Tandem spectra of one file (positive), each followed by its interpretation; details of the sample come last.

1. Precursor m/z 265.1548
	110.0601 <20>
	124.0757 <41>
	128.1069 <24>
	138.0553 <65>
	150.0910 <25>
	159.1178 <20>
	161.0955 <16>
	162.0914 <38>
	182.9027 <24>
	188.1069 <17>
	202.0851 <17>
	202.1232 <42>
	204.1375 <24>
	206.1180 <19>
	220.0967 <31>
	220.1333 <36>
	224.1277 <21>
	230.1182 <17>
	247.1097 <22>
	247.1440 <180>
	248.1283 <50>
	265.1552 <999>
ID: The ion is C14H21N2O3+. It comes off at 3.3 min.
Fragment ions: 110.0601 C6H8NO+ | 124.0757 C7H10NO+ | 128.1069 C7H14NO+ | 138.0553 C7H8NO2+ | 150.0910 C9H12NO+ | 159.1178 C12H15+ | 161.0955 C11H13O+ | 162.0914 C10H12NO+ | 188.1069 C12H14NO+ (loss of C2H7NO2) | 202.1232 C13H16NO+ (loss of CH5NO2) | 206.1180 C12H16NO2+ (loss of C2H5NO) | 220.0967 C12H14NO3+ (loss of C2H7N) | 220.1333 C13H18NO2+ (loss of CH3NO) | 224.1277 C12H18NO3+ (loss of C2H3N) | 230.1182 C14H16NO2+ (loss of H2O + NH3) | 247.1440 C14H19N2O2+ (loss of H2O) | 248.1283 C14H18NO3+ (loss of NH3) | 265.1552 precursor

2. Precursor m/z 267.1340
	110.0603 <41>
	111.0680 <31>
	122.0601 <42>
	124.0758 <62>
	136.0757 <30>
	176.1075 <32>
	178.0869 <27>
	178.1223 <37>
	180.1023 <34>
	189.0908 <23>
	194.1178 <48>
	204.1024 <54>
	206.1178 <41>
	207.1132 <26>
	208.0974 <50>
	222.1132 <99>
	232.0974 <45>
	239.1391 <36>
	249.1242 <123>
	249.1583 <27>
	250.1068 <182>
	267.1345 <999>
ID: The ion is C13H19N2O4+. It comes off at 2.8 min.
Fragment ions: 110.0603 C6H8NO+ | 122.0601 C7H8NO+ | 124.0758 C7H10NO+ | 136.0757 C8H10NO+ | 176.1075 C11H14NO+ (loss of C2H5NO3) | 178.0869 C10H12NO2+ (loss of C3H7NO2) | 178.1223 C11H16NO+ (loss of C2H3NO3) | 180.1023 C10H14NO2+ (loss of C3H5NO2) | 189.0908 C12H13O2+ (loss of CH6N2O2) | 194.1178 C11H16NO2+ (loss of C2H3NO2) | 204.1024 C12H14NO2+ (loss of CH5NO2) | 206.1178 C12H16NO2+ (loss of CH3NO2) | 207.1132 C11H15N2O2+ (loss of C2H4O2) | 208.0974 C11H14NO3+ (loss of C2H5NO) | 222.1132 C12H16NO3+ (loss of CH3NO) | 232.0974 C13H14NO3+ (loss of H2O + NH3) | 239.1391 C12H19N2O3+ (loss of CO) | 249.1242 C13H17N2O3+ (loss of H2O) | 250.1068 C13H16NO4+ (loss of NH3) | 267.1345 precursor

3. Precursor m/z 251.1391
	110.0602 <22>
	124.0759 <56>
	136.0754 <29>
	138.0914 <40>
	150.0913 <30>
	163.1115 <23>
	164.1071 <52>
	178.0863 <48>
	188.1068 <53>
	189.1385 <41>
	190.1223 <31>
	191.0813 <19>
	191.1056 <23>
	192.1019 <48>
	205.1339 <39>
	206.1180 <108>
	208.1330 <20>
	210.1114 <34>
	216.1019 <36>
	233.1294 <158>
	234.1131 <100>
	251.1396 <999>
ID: The ion is C13H19N2O3+. It comes off at 3.1 min.
Fragment ions: 110.0602 C6H8NO+ | 124.0759 C7H10NO+ | 136.0754 C8H10NO+ | 138.0914 C8H12NO+ | 150.0913 C9H12NO+ | 163.1115 C11H15O+ (loss of C2H4N2O2) | 164.1071 C10H14NO+ (loss of C3H5NO2) | 178.0863 C10H12NO2+ (loss of C3H7NO) | 188.1068 C12H14NO+ (loss of CH5NO2) | 189.1385 C12H17N2+ (loss of CH2O3) | 190.1223 C12H16NO+ (loss of CH3NO2) | 191.0813 C10H11N2O2+ (loss of C3H8O) | 192.1019 C11H14NO2+ (loss of C2H5NO) | 205.1339 C12H17N2O+ (loss of CH2O2) | 206.1180 C12H16NO2+ (loss of CH3NO) | 208.1330 C12H18NO2+ (loss of HNCO) | 216.1019 C13H14NO2+ (loss of H2O + NH3) | 233.1294 C13H17N2O2+ (loss of H2O) | 234.1131 C13H16NO3+ (loss of NH3) | 251.1396 precursor

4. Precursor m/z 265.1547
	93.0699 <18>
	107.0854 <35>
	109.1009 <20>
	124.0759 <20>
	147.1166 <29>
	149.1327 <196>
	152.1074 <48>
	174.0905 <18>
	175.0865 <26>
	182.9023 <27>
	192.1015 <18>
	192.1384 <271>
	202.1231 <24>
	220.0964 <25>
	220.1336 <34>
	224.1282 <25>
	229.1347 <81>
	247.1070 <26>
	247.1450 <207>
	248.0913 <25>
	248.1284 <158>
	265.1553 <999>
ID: The ion is C14H21N2O3+. It comes off at 3.0 min.
Fragment ions: 93.0699 C7H9+ | 107.0854 C8H11+ | 109.1009 C8H13+ | 124.0759 C7H10NO+ | 147.1166 C11H15+ | 149.1327 C11H17+ | 152.1074 C9H14NO+ | 175.0865 C10H11N2O+ (loss of C4H10O2) | 192.1015 C11H14NO2+ (loss of C3H7NO) | 192.1384 C12H18NO+ (loss of C2H3NO2) | 202.1231 C13H16NO+ (loss of CH5NO2) | 220.0964 C12H14NO3+ (loss of C2H7N) | 220.1336 C13H18NO2+ (loss of CH3NO) | 224.1282 C12H18NO3+ (loss of C2H3N) | 229.1347 C14H17N2O+ (loss of 2 H2O) | 247.1450 C14H19N2O2+ (loss of H2O) | 248.1284 C14H18NO3+ (loss of NH3) | 265.1553 precursor

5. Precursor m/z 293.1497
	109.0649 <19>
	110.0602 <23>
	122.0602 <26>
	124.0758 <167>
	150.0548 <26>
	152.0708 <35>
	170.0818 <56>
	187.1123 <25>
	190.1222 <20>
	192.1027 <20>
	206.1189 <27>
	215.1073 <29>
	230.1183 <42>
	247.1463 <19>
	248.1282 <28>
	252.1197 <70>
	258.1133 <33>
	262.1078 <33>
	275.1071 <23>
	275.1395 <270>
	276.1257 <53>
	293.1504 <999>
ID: The ion is C15H21N2O4+. It comes off at 2.9 min.
Fragment ions: 109.0649 C7H9O+ | 110.0602 C6H8NO+ | 122.0602 C7H8NO+ | 124.0758 C7H10NO+ | 150.0548 C8H8NO2+ | 152.0708 C8H10NO2+ | 170.0818 C8H12NO3+ | 187.1123 C13H15O+ | 190.1222 C12H16NO+ | 192.1027 C11H14NO2+ | 215.1073 C14H15O2+ (loss of CH6N2O2) | 230.1183 C14H16NO2+ (loss of CH5NO2) | 248.1282 C14H18NO3+ (loss of CH3NO) | 258.1133 C15H16NO3+ (loss of H2O + NH3) | 262.1078 C14H16NO4+ (loss of CH5N) | 275.1395 C15H19N2O3+ (loss of H2O) | 293.1504 precursor
Structure candidates for C15H20N2O4 [M+H]+, most likely first: 31% Epiderstatin, CC1CC(C)C(O)=NC1=CC(=O)CC1CC(=O)N=C(O)C1 | 5% Bripiodionen, CC(C)C1OC(=C2C(=O)C(CC(N)=O)N=C2O)C=CC1C | 64% not listed

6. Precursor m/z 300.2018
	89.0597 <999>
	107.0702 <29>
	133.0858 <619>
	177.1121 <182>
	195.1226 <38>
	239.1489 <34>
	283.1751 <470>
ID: [M+NH4]+ of C12H26O7: Hexaethylene glycol, OCCOCCOCCOCCOCCOCCO. It comes off at 2.9 min.
Fragment ions: 89.0597 C4H9O2+ | 133.0858 C6H13O3+ | 283.1751 C12H27O7+ (loss of NH3)
Structure candidates for C12H26O7 [M+NH4]+, most likely first: 95% Hexaethylene glycol, OCCOCCOCCOCCOCCOCCO | 5% not listed

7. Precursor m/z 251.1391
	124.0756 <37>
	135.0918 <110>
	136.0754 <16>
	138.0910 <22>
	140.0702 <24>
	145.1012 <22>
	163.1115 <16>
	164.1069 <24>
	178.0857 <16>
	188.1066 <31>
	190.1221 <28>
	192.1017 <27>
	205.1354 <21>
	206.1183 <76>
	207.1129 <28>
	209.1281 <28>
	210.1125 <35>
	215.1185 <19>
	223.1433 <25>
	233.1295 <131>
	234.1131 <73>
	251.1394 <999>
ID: The ion is C13H19N2O3+. It comes off at 3.0 min.
Fragment ions: 124.0756 C7H10NO+ | 135.0918 C8H11N2+ | 136.0754 C8H10NO+ | 138.0910 C8H12NO+ | 140.0702 C7H10NO2+ | 145.1012 C11H13+ | 163.1115 C11H15O+ (loss of C2H4N2O2) | 164.1069 C10H14NO+ (loss of C3H5NO2) | 178.0857 C10H12NO2+ (loss of C3H7NO) | 188.1066 C12H14NO+ (loss of CH5NO2) | 190.1221 C12H16NO+ (loss of CH3NO2) | 192.1017 C11H14NO2+ (loss of C2H5NO) | 206.1183 C12H16NO2+ (loss of CH3NO) | 207.1129 C11H15N2O2+ (loss of C2H4O) | 209.1281 C11H17N2O2+ (loss of C2H2O) | 210.1125 C11H16NO3+ (loss of C2H3N) | 215.1185 C13H15N2O+ (loss of 2 H2O) | 233.1295 C13H17N2O2+ (loss of H2O) | 234.1131 C13H16NO3+ (loss of NH3) | 251.1394 precursor

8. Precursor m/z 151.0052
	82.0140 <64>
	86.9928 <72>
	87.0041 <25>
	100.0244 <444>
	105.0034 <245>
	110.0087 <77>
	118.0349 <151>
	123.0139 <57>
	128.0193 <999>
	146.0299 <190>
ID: No confident match or formula. It comes off at 0.6 min.

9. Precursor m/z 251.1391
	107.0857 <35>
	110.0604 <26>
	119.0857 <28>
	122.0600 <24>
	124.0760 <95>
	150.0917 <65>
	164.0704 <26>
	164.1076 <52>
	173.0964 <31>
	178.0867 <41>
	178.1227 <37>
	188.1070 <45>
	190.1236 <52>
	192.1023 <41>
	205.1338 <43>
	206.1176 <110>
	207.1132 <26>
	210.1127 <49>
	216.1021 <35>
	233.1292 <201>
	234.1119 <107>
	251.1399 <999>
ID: Ion C13H19N2O3+, likely [M+H]+ of C13H18N2O3; structure open. It comes off at 3.3 min.
Fragment ions: 107.0857 C8H11+ | 110.0604 C6H8NO+ | 119.0857 C9H11+ | 122.0600 C7H8NO+ | 124.0760 C7H10NO+ | 150.0917 C9H12NO+ | 164.0704 C9H10NO2+ (loss of C4H9NO) | 164.1076 C10H14NO+ (loss of C3H5NO2) | 173.0964 C12H13O+ (loss of CH6N2O2) | 178.0867 C10H12NO2+ (loss of C3H7NO) | 178.1227 C11H16NO+ (loss of C2H3NO2) | 188.1070 C12H14NO+ (loss of CH5NO2) | 190.1236 C12H16NO+ (loss of CH3NO2) | 192.1023 C11H14NO2+ (loss of C2H5NO) | 205.1338 C12H17N2O+ (loss of CH2O2) | 206.1176 C12H16NO2+ (loss of CH3NO) | 207.1132 C11H15N2O2+ (loss of C2H4O) | 210.1127 C11H16NO3+ (loss of C2H3N) | 216.1021 C13H14NO2+ (loss of H2O + NH3) | 233.1292 C13H17N2O2+ (loss of H2O) | 234.1119 C13H16NO3+ (loss of NH3) | 251.1399 precursor

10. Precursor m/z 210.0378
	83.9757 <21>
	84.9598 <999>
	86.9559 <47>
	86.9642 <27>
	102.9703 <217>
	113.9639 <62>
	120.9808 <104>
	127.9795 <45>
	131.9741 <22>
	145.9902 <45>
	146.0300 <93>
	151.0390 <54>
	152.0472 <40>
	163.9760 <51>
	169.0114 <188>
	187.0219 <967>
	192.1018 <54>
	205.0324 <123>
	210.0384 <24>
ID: Unknown. It comes off at 0.7 min.

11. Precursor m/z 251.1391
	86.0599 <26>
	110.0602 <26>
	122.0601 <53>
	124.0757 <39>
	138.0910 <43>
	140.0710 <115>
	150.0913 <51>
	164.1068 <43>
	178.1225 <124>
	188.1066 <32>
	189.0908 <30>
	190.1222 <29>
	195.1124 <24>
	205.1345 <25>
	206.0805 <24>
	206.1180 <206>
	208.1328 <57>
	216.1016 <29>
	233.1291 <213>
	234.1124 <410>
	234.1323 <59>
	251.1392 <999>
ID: The ion is C13H19N2O3+. It comes off at 2.9 min.
Fragment ions: 86.0599 C4H8NO+ | 110.0602 C6H8NO+ | 122.0601 C7H8NO+ | 124.0757 C7H10NO+ | 138.0910 C8H12NO+ | 140.0710 C7H10NO2+ | 150.0913 C9H12NO+ | 164.1068 C10H14NO+ (loss of C3H5NO2) | 178.1225 C11H16NO+ (loss of C2H3NO2) | 188.1066 C12H14NO+ (loss of CH5NO2) | 189.0908 C12H13O2+ (loss of CH6N2O) | 190.1222 C12H16NO+ (loss of CH3NO2) | 195.1124 C10H15N2O2+ (loss of C3H4O) | 205.1345 C12H17N2O+ (loss of CH2O2) | 206.0805 C11H12NO3+ (loss of C2H7N) | 206.1180 C12H16NO2+ (loss of CH3NO) | 208.1328 C12H18NO2+ (loss of HNCO) | 216.1016 C13H14NO2+ (loss of H2O + NH3) | 233.1291 C13H17N2O2+ (loss of H2O) | 234.1124 C13H16NO3+ (loss of NH3) | 251.1392 precursor

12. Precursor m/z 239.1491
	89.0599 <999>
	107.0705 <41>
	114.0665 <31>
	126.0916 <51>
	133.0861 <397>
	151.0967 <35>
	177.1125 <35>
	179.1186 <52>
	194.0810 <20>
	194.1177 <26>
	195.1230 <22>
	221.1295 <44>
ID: The ion is C10H23O6+. Class: Organooxygen compounds. May be an in-source fragment. It comes off at 2.5 min.
Fragment ions: 89.0599 C4H9O2+ | 107.0705 C4H11O3+ | 133.0861 C6H13O3+

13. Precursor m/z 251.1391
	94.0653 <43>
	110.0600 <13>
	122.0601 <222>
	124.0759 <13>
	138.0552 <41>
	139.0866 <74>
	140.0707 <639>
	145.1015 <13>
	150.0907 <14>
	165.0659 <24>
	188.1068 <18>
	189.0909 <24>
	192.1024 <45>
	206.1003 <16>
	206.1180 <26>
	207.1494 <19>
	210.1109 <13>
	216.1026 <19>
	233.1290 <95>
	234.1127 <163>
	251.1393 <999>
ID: Ion C13H19N2O3+, likely [M+H]+ of C13H18N2O3; structure open. It comes off at 2.8 min.
Fragment ions: 94.0653 C6H8N+ | 122.0601 C7H8NO+ | 138.0552 C7H8NO2+ | 139.0866 C7H11N2O+ | 140.0707 C7H10NO2+ | 192.1024 C11H14NO2+ (loss of C2H5NO) | 206.1180 C12H16NO2+ (loss of CH3NO) | 233.1290 C13H17N2O2+ (loss of H2O) | 234.1127 C13H16NO3+ (loss of NH3) | 251.1393 precursor

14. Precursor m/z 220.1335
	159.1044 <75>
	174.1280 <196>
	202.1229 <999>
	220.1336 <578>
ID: Ion C13H18NO2+, likely [M+H]+ of C13H17NO2; structure open. It comes off at 3.5 min.
Fragment ions: 174.1280 C12H16N+ (loss of CH2O2) | 202.1229 C13H16NO+ (loss of H2O) | 220.1336 precursor

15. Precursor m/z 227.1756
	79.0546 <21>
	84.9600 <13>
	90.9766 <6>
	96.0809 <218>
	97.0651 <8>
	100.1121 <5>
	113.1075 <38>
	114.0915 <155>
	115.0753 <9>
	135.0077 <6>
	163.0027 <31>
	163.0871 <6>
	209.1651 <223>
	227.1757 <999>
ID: The ion is C12H23N2O2+. It comes off at 2.5 min.
Fragment ions: 79.0546 C6H7+ | 96.0809 C6H10N+ | 113.1075 C6H13N2+ | 114.0915 C6H12NO+ | 115.0753 C6H11O2+ | 209.1651 C12H21N2O+ (loss of H2O) | 227.1757 precursor

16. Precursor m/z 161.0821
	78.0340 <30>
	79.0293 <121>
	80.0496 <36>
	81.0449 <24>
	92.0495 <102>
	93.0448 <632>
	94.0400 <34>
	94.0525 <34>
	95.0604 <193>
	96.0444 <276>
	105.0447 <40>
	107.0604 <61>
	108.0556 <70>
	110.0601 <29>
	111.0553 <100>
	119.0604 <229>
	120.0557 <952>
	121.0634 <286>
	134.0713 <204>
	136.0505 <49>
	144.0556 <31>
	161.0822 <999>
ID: The ion is C8H9N4+. It comes off at 0.4 min.
Fragment ions: 79.0293 C4H3N2+ (loss of C4H6N2) | 92.0495 C6H6N+ (loss of C2H3N3) | 93.0448 C5H5N2+ (loss of C3H4N2) | 95.0604 C5H7N2+ (loss of C3H2N2) | 105.0447 C6H5N2+ (loss of C2H4N2) | 107.0604 C6H7N2+ (loss of C2H2N2) | 108.0556 C5H6N3+ (loss of C3H3N) | 119.0604 C7H7N2+ (loss of CH2N2) | 120.0557 C6H6N3+ (loss of C2H3N) | 121.0634 C6H7N3+• | 134.0713 C7H8N3+ (loss of HCN) | 161.0822 precursor

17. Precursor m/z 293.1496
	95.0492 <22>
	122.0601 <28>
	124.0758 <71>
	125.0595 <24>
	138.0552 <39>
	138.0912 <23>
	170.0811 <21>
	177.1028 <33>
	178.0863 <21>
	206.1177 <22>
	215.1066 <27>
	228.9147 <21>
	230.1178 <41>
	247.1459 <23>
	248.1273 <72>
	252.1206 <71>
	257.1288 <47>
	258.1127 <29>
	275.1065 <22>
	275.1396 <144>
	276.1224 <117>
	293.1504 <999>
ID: The ion is C15H21N2O4+. It comes off at 3.2 min.
Fragment ions: 95.0492 C6H7O+ | 122.0601 C7H8NO+ | 124.0758 C7H10NO+ | 125.0595 C7H9O2+ | 138.0552 C7H8NO2+ | 138.0912 C8H12NO+ | 170.0811 C8H12NO3+ | 177.1028 C10H13N2O+ | 178.0863 C10H12NO2+ | 206.1177 C12H16NO2+ (loss of C3H5NO2) | 215.1066 C14H15O2+ (loss of CH6N2O2) | 230.1178 C14H16NO2+ (loss of CH5NO2) | 257.1288 C15H17N2O2+ (loss of 2 H2O) | 258.1127 C15H16NO3+ (loss of H2O + NH3) | 275.1396 C15H19N2O3+ (loss of H2O) | 276.1224 C15H18NO4+ (loss of NH3) | 293.1504 precursor

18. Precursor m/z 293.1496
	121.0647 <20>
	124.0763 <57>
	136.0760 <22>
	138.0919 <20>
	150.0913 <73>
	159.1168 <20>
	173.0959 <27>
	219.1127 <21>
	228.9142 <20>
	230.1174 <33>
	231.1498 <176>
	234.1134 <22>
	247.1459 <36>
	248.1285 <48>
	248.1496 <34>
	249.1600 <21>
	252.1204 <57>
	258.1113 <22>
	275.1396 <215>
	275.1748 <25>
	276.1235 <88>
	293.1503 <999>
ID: The ion is C15H21N2O4+. It comes off at 3.3 min.
Fragment ions: 121.0647 C8H9O+ | 124.0763 C7H10NO+ | 136.0760 C8H10NO+ | 138.0919 C8H12NO+ | 150.0913 C9H12NO+ | 159.1168 C12H15+ | 173.0959 C12H13O+ | 219.1127 C12H15N2O2+ (loss of C3H6O2) | 230.1174 C14H16NO2+ (loss of CH5NO2) | 231.1498 C14H19N2O+ (loss of CH2O3) | 234.1134 C13H16NO3+ (loss of C2H5NO) | 248.1285 C14H18NO3+ (loss of CH3NO) | 249.1600 C14H21N2O2+ (loss of CO2) | 275.1396 C15H19N2O3+ (loss of H2O) | 276.1235 C15H18NO4+ (loss of NH3) | 293.1503 precursor

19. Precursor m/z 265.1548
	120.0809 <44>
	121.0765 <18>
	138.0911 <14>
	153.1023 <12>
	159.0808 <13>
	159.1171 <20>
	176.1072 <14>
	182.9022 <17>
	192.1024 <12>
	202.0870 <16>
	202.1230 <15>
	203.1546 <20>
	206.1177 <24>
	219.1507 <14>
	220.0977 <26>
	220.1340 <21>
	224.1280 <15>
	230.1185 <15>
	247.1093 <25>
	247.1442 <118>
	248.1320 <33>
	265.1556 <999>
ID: Tentative composition C14H21N2O3+. It comes off at 3.1 min.
Fragment ions: 120.0809 C8H10N+ | 121.0765 C7H9N2+ | 138.0911 C8H12NO+ | 153.1023 C8H13N2O+ | 159.0808 C11H11O+ | 159.1171 C12H15+ | 176.1072 C11H14NO+ (loss of C3H7NO2) | 192.1024 C11H14NO2+ (loss of C3H7NO) | 202.0870 C12H12NO2+ (loss of C2H9NO) | 202.1230 C13H16NO+ (loss of CH5NO2) | 203.1546 C13H19N2+ (loss of CH2O3) | 206.1177 C12H16NO2+ (loss of C2H5NO) | 220.0977 C12H14NO3+ (loss of C2H7N) | 220.1340 C13H18NO2+ (loss of CH3NO) | 224.1280 C12H18NO3+ (loss of C2H3N) | 230.1185 C14H16NO2+ (loss of H2O + NH3) | 247.1442 C14H19N2O2+ (loss of H2O) | 265.1556 precursor

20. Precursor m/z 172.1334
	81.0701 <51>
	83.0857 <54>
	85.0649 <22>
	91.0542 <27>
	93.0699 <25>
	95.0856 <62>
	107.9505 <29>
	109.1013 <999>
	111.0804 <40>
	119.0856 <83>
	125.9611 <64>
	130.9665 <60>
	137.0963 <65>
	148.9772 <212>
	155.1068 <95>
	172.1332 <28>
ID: Ion C9H18NO2+, likely [M+NH4]+ of C9H14O2; structure open. It comes off at 4.5 min.
Fragment ions: 81.0701 C6H9+ (loss of C3H9NO2) | 83.0857 C6H11+ (loss of C3H7NO2) | 95.0856 C7H11+ (loss of C2H7NO2) | 109.1013 C8H13+ (loss of CH5NO2) | 111.0804 C7H11O+ (loss of C2H7NO) | 119.0856 C9H11+ (loss of 2 H2O + NH3) | 137.0963 C9H13O+ (loss of H2O + NH3) | 155.1068 C9H15O2+ (loss of NH3) | 172.1332 precursor

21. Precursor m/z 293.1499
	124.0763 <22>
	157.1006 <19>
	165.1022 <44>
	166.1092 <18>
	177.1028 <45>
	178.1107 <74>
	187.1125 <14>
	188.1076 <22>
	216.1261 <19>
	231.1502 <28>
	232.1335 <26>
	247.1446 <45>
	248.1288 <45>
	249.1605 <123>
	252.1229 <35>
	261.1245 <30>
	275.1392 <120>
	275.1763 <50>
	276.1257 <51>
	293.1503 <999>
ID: The ion is C15H21N2O4+. It comes off at 3.5 min.
Fragment ions: 124.0763 C7H10NO+ | 157.1006 C12H13+ | 165.1022 C9H13N2O+ | 177.1028 C10H13N2O+ | 178.1107 C10H14N2O+• | 187.1125 C13H15O+ | 188.1076 C12H14NO+ | 216.1261 C13H16N2O+• | 231.1502 C14H19N2O+ (loss of CH2O3) | 232.1335 C14H18NO2+ (loss of CH3NO2) | 247.1446 C14H19N2O2+ (loss of CH2O2) | 248.1288 C14H18NO3+ (loss of CH3NO) | 249.1605 C14H21N2O2+ (loss of CO2) | 252.1229 C13H18NO4+ (loss of C2H3N) | 261.1245 C14H17N2O3+ (loss of CH4O) | 275.1392 C15H19N2O3+ (loss of H2O) | 293.1503 precursor
Structure candidates for C15H20N2O4 [M+H]+, most likely first: 26% Epiderstatin, CC1CC(C)C(O)=NC1=CC(=O)CC1CC(=O)N=C(O)C1 | 7% Bripiodionen, CC(C)C1OC(=C2C(=O)C(CC(N)=O)N=C2O)C=CC1C | 5% CCC1(O)C(=O)OCc2c1cc(C(=N)C(C)(C)C)[nH]c2=O | 62% not listed

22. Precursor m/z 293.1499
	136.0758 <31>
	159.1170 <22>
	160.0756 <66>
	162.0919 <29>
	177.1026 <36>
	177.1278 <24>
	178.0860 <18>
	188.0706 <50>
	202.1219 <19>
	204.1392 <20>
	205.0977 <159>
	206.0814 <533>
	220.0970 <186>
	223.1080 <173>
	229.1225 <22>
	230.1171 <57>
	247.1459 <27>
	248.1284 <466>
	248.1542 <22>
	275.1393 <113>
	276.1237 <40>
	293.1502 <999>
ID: The ion is C15H21N2O4+. It comes off at 4.6 min.
Fragment ions: 136.0758 C8H10NO+ | 159.1170 C12H15+ | 160.0756 C10H10NO+ | 162.0919 C10H12NO+ | 177.1026 C10H13N2O+ | 177.1278 C12H17O+ | 188.0706 C11H10NO2+ | 205.0977 C11H13N2O2+ (loss of C4H8O2) | 206.0814 C11H12NO3+ (loss of C4H9NO) | 220.0970 C12H14NO3+ (loss of C3H7NO) | 223.1080 C11H15N2O3+ (loss of C4H6O) | 230.1171 C14H16NO2+ (loss of CH5NO2) | 248.1284 C14H18NO3+ (loss of CH3NO) | 275.1393 C15H19N2O3+ (loss of H2O) | 276.1237 C15H18NO4+ (loss of NH3) | 293.1502 precursor

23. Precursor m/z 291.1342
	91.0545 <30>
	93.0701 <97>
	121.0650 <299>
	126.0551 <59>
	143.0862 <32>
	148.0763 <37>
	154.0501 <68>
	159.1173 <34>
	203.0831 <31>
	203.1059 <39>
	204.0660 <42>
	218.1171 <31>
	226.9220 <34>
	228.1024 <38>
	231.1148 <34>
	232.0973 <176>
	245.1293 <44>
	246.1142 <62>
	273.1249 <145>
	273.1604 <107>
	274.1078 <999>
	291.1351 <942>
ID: The ion is C15H19N2O4+. It comes off at 3.4 min.
Fragment ions: 93.0701 C7H9+ | 121.0650 C8H9O+ | 126.0551 C6H8NO2+ | 154.0501 C7H8NO3+ | 204.0660 C11H10NO3+ (loss of C4H9NO) | 232.0973 C13H14NO3+ (loss of C2H5NO) | 245.1293 C14H17N2O2+ (loss of CH2O2) | 274.1078 C15H16NO4+ (loss of NH3) | 291.1351 precursor

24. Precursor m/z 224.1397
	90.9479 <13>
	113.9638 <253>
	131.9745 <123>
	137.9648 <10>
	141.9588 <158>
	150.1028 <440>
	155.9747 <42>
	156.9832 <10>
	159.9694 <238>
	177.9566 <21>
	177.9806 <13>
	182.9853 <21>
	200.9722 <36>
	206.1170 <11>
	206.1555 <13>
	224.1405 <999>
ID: Unknown. It comes off at 3.7 min.

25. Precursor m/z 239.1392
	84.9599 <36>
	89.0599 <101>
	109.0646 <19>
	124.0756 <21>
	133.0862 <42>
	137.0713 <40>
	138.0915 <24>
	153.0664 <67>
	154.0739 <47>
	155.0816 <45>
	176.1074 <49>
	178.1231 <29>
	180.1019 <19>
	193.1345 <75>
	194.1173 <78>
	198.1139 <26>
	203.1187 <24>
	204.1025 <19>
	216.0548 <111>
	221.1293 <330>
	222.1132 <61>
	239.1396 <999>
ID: The ion is C12H19N2O3+. It comes off at 2.7 min.
Fragment ions: 109.0646 C7H9O+ | 124.0756 C7H10NO+ | 137.0713 C7H9N2O+ | 138.0915 C8H12NO+ | 153.0664 C7H9N2O2+ (loss of C5H10O) | 154.0739 C7H10N2O2+• | 155.0816 C7H11N2O2+ (loss of C5H8O) | 176.1074 C11H14NO+ (loss of CH5NO2) | 178.1231 C11H16NO+ (loss of CH3NO2) | 180.1019 C10H14NO2+ (loss of C2H5NO) | 193.1345 C11H17N2O+ (loss of CH2O2) | 194.1173 C11H16NO2+ (loss of CH3NO) | 203.1187 C12H15N2O+ (loss of 2 H2O) | 204.1025 C12H14NO2+ (loss of H2O + NH3) | 221.1293 C12H17N2O2+ (loss of H2O) | 222.1132 C12H16NO3+ (loss of NH3) | 239.1396 precursor

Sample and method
Source given for the study: environmental samples
Acquired on: Q Exactive
Preparation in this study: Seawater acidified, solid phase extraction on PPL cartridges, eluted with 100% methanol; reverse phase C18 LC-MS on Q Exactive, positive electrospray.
Extract: solid phase extraction (PPL), methanol
Method: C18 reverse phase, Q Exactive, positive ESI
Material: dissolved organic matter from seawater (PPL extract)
Data set: Lab ETNP 2017 and 2018
Keywords: DOM, marine metabolomes
Accession: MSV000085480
